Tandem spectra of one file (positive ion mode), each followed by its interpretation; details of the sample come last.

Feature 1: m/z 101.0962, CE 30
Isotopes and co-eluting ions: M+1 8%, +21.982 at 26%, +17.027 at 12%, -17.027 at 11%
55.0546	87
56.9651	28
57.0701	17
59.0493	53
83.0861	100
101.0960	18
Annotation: Likely formula C6H12O ([M+H]+, ion C6H13O+). RT = 939 s

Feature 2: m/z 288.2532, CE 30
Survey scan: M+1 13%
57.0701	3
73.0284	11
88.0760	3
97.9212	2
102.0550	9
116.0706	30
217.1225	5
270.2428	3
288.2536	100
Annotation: Assigned ions: 270.2428 C16H32NO2+, 116.0706 C5H10NO2+, 102.0550 C4H8NO2+, 73.0284 C3H5O2+. Likely formula C16H33NO3 ([M+H]+, ion C16H34NO3+). Class: Carboxylic acids and derivatives. RT = 925 s.
Structure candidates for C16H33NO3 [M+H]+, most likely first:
  2-(dodecylamino)-3-hydroxybutanoic acid, CCCCCCCCCCCCNC(C(=O)O)C(C)O (0.11)
  Lauryl diethanolamide, CCCCCCCCCCCC(=O)N(CCO)CCO (0.08)
  none of these (0.81)

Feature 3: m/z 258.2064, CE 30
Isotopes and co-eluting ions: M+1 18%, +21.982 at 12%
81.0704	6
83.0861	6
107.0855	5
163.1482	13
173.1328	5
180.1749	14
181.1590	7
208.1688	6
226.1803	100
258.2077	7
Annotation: Peaks explained: 226.1803 C13H24NO2+, 181.1590 C12H21O+, 180.1749 C12H22N+, 163.1482 C12H19+. Composition C14H28NO3+; not identified further. RT = 924 s

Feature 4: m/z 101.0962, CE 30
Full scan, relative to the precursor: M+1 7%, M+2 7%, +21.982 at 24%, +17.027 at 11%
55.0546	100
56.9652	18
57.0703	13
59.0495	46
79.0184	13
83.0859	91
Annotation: Likely formula C6H12O ([M+H]+, ion C6H13O+). RT = 931 s.
Structure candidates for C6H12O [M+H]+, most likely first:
  Ethyl isopropyl ketone, CCC(=O)C(C)C (0.12)
  Methyl isobutyl ketone, CC(=O)CC(C)C (0.03)
  none of these (0.85)

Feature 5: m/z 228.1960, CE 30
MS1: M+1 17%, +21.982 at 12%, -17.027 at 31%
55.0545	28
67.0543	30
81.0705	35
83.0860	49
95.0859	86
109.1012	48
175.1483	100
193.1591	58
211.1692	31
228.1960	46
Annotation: Composition C13H26NO2+; not identified further. Class: Fatty Acyls. RT = 936 s

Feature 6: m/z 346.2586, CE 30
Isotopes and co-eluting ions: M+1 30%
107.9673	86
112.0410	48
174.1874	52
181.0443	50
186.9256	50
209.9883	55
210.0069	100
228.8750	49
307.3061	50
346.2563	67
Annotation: Unassigned. RT = 927 s

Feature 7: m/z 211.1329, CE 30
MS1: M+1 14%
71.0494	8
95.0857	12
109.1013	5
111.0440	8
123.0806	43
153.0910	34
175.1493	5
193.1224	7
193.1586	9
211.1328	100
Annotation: Peaks explained: 153.0910 C9H13O2+, 123.0806 C8H11O+, 95.0857 C7H11+, 71.0494 C4H7O+. Composition C12H19O3+; not identified further. RT = 915 s

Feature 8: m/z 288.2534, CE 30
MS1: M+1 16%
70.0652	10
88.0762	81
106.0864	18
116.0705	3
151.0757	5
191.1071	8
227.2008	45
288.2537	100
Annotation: Peaks explained: 227.2008 C14H27O2+, 106.0864 C4H12NO2+, 88.0762 C4H10NO+, 70.0652 C4H8N+. C16H33NO3, [M+H]+: Lauryl diethanolamide or an isomer (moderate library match). CCCCCCCCCCCC(=O)N(CCO)CCO The spectrum does not place double bonds or branches. RT = 930 s

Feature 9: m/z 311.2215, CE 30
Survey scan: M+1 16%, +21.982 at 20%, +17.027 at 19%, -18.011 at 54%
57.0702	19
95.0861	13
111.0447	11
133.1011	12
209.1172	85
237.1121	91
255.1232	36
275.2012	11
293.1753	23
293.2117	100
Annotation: Composition C18H31O4+; not identified further. Another ion of the same compound would help confirm this. RT = 940 s

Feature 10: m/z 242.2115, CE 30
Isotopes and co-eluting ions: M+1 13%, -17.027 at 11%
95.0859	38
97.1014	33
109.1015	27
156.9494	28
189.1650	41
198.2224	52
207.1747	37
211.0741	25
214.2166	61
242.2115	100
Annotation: Assigned ions: 214.2166 C13H28NO+, 207.1747 C14H23O+, 198.2224 C13H28N+, 109.1015 C8H13+, 97.1014 C7H13+, 95.0859 C7H11+. Composition C14H28NO2+; not identified further. RT = 929 s

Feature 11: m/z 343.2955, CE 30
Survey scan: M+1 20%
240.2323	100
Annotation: Composition C19H39N2O3+; not identified further. Class: Carboxylic acids and derivatives. RT = 913 s

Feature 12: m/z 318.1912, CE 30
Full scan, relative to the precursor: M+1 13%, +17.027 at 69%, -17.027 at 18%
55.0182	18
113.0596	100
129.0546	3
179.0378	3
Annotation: Fragment formulas: 113.0596 C6H9O2+, 55.0182 C3H3O+. Composition C15H28NO6+; not identified further. RT = 937 s

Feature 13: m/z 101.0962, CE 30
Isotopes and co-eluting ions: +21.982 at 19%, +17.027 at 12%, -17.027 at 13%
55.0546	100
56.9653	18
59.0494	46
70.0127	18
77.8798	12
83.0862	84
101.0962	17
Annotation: Fragment formulas: 83.0862 C6H11+, 59.0494 C3H7O+, 55.0546 C4H7+. Likely formula C6H12O ([M+H]+, ion C6H13O+). RT = 908 s.
Structure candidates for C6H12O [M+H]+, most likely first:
  Ethyl isopropyl ketone, CCC(=O)C(C)C (0.12)
  Methyl isobutyl ketone, CC(=O)CC(C)C (0.03)
  none of these (0.85)

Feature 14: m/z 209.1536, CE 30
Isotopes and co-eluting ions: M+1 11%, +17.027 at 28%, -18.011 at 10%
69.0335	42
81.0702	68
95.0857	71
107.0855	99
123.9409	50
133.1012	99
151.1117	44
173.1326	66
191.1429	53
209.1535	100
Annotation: Assigned ions: 133.1012 C10H13+, 107.0855 C8H11+, 95.0857 C7H11+. Composition C13H21O2+; not identified further. RT = 909 s

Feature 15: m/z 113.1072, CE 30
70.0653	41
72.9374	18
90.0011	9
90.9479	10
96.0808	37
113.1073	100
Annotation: Main product ions: 96.0808 C6H10N+, 70.0653 C4H8N+. Composition C6H13N2+; not identified further. RT = 928 s

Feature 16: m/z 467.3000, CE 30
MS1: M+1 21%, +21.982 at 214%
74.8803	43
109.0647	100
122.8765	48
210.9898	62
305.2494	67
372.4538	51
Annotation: Not annotated. RT = 926 s

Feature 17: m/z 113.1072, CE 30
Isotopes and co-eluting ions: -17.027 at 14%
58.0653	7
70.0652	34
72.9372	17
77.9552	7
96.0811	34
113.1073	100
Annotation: Assigned ions: 96.0811 C6H10N+, 70.0652 C4H8N+. Likely formula C6H12N2 ([M+H]+, ion C6H13N2+). RT = 942 s

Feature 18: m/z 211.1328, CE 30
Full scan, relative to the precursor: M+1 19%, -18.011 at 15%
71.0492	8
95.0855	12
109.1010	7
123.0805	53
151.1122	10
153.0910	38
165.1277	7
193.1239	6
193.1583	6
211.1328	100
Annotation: Assigned ions: 153.0910 C9H13O2+, 123.0805 C8H11O+, 95.0855 C7H11+. Composition C12H19O3+; not identified further. RT = 925 s

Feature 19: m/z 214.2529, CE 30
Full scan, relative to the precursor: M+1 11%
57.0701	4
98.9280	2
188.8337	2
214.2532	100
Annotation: Composition C14H32N+; not identified further. Class: Organonitrogen compounds. RT = 939 s

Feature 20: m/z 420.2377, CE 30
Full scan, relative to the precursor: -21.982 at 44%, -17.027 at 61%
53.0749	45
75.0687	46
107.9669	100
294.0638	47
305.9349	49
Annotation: No annotation. RT = 933 s

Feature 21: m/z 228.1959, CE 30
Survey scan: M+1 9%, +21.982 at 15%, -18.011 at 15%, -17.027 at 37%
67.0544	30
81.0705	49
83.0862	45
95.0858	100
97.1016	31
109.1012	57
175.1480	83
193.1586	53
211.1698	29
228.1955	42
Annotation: Peaks explained: 175.1480 C13H19+, 95.0858 C7H11+. Composition C13H26NO2+; not identified further. Class: Fatty Acyls. RT = 922 s

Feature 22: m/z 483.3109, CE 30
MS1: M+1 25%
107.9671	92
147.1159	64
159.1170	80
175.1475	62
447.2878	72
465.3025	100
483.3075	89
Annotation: Unassigned. RT = 923 s

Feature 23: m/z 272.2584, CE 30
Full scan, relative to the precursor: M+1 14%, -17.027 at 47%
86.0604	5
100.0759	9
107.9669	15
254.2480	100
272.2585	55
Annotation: Likely formula C16H33NO2 ([M+H]+, ion C16H34NO2+). RT = 919 s.
Structure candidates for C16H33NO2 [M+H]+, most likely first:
  CCCCCCCCCCCCN1CCOC(O)C1 (in silico) (0.11)
  none of these (0.89)

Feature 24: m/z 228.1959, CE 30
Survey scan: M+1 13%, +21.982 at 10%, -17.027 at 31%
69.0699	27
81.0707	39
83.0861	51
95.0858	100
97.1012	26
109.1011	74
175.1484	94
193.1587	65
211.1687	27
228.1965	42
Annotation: Assigned ions: 175.1484 C13H19+, 95.0858 C7H11+. Composition C13H26NO2+; not identified further. Class: Fatty Acyls. RT = 932 s

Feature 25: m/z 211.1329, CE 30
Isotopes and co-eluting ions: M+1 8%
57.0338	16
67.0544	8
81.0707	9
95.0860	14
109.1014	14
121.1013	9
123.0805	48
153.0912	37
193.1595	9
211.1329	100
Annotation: Peaks explained: 153.0912 C9H13O2+, 123.0805 C8H11O+, 95.0860 C7H11+, 57.0338 C3H5O+. Composition C12H19O3+; not identified further. RT = 930 s

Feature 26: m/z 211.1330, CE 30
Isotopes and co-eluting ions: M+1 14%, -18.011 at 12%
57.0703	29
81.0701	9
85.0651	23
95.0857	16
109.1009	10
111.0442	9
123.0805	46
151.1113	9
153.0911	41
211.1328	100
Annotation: Peaks explained: 153.0911 C9H13O2+, 123.0805 C8H11O+, 57.0703 C4H9+. Composition C12H19O3+; not identified further. RT = 941 s

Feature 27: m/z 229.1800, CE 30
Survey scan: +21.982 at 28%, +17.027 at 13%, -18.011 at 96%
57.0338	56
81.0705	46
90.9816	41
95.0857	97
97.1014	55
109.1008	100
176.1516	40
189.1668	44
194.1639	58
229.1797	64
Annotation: Peaks explained: 109.1008 C8H13+, 95.0857 C7H11+, 57.0338 C3H5O+. Composition C13H25O3+; not identified further. RT = 931 s.
Structure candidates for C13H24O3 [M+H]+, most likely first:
  CC1CCC(C(C)C)C2(C1)OCC(CO)O2 (0.36)
  CC1CCC(C(C)C)C2(C1)OCC(O)CO2 (0.27)
  none of these (0.37)

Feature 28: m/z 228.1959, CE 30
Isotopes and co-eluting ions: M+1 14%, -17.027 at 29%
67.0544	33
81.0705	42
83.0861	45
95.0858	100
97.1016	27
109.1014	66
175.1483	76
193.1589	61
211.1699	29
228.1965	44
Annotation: Composition C13H26NO2+; not identified further. Class: Fatty Acyls. RT = 918 s

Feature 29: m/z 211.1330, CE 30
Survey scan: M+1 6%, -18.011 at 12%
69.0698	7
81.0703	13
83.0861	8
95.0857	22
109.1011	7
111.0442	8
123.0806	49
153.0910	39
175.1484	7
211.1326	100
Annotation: Fragment formulas: 153.0910 C9H13O2+, 123.0806 C8H11O+, 95.0857 C7H11+, 81.0703 C6H9+. Composition C12H19O3+; not identified further. RT = 919 s

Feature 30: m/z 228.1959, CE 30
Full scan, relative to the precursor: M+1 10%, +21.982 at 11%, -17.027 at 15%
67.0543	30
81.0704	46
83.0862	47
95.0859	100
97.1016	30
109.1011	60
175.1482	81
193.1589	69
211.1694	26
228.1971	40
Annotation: Fragment formulas: 193.1589 C13H21O+, 175.1482 C13H19+, 95.0859 C7H11+. Composition C13H26NO2+; not identified further. RT = 908 s

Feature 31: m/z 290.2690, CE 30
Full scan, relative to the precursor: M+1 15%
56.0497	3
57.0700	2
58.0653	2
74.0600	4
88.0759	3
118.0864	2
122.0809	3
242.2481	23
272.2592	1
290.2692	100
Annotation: Main product ions: 242.2481 C15H32NO+, 122.0809 C4H12NO3+, 88.0759 C4H10NO+, 74.0600 C3H8NO+. Composition C16H36NO3+; not identified further. Class: Organonitrogen compounds. RT = 916 s

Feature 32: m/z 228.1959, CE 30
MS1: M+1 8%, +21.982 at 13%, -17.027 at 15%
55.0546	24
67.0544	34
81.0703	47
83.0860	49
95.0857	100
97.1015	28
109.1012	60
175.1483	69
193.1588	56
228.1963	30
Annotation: Main product ions: 175.1483 C13H19+, 109.1012 C8H13+, 95.0857 C7H11+. Composition C13H26NO2+; not identified further. Class: Fatty Acyls. RT = 927 s

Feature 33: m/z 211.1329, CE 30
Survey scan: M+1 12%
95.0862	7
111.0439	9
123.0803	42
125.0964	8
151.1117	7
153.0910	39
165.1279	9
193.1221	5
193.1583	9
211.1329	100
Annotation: Composition C12H19O3+; not identified further. RT = 910 s

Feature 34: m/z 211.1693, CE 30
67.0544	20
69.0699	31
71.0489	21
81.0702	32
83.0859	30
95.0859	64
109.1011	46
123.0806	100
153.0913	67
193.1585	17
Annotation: Peaks explained: 153.0913 C9H13O2+, 123.0806 C8H11O+, 95.0859 C7H11+. Composition C13H23O2+; not identified further. RT = 921 s

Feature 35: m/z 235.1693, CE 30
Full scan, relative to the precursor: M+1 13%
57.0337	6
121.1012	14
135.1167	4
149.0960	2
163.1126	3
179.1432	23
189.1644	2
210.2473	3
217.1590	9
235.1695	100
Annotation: Main product ions: 179.1432 C12H19O+, 121.1012 C9H13+. Composition C15H23O2+; not identified further. RT = 944 s

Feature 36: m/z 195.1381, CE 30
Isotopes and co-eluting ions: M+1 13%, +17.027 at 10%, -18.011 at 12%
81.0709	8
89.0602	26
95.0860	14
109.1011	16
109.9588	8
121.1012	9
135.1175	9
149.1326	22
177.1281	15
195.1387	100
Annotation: Fragment formulas: 177.1281 C12H17O+, 149.1326 C11H17+, 135.1175 C10H15+, 121.1012 C9H13+, 109.1011 C8H13+, 95.0860 C7H11+. Composition C12H19O2+; not identified further. RT = 923 s

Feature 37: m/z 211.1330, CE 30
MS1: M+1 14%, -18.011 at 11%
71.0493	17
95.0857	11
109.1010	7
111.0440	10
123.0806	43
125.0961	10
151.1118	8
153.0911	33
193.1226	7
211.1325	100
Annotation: Fragments: 153.0911 C9H13O2+, 125.0961 C8H13O+, 123.0806 C8H11O+, 111.0440 C6H7O2+, 95.0857 C7H11+, 71.0493 C4H7O+. Composition C12H19O3+; not identified further. RT = 936 s

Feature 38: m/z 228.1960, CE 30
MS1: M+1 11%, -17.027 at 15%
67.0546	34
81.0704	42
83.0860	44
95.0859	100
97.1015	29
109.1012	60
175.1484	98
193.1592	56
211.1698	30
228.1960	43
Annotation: Composition C13H26NO2+; not identified further. Class: Fatty Acyls. RT = 913 s

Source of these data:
Mass spectrometer: Thermo Q Exactive Orbitrap
Sample: run type: pooled QC; chromatography: Reversed phase; Thermo Hypersil GOLD aQ (100 x 2.1mm,1.9um); material: Feces
Study: An anaerobic pathogen operates oxidative metabolism to colonize the inflamed intestine
